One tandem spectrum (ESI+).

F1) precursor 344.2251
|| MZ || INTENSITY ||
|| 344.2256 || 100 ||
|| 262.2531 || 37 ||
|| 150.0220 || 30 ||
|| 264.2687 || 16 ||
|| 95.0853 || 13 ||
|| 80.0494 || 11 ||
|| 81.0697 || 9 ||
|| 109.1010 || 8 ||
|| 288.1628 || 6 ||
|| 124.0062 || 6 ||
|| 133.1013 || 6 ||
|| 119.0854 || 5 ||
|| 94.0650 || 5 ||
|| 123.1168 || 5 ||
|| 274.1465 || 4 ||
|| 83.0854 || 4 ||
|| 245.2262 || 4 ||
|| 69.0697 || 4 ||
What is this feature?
Ion formula probably C18H34NO3S+. Confidence 0.63. RT 17.1 min.
Peaks: 344.2256 C18H34NO3S+ precursor; 288.1628 C14H26NO3S+ (loss of C4H8); 274.1465 C13H24NO3S+ (loss of C5H10); 264.2687 C18H34N+ (loss of SO3); 262.2531 C18H32N+ (loss of H2O3S); 245.2262 C18H29+ (loss of H5NO3S); 150.0220 C4H8NO3S+; 133.1013 C10H13+; 124.0062 C2H6NO3S+; 123.1168 C9H15+; 119.0854 C9H11+; 109.1010 C8H13+; 95.0853 C7H11+; 94.0650 C6H8N+; 83.0854 C6H11+; 81.0697 C6H9+; 80.0494 C5H6N+; 69.0697 C5H9+

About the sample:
Source given for the study: environmental samples
Mass spectrometer: Q Exactive
Preparation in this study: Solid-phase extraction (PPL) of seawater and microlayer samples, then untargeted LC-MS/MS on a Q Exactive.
Material: total organic matter
Extract: solid-phase extraction (PPL)
Setting: seaspray mesocosm
Study: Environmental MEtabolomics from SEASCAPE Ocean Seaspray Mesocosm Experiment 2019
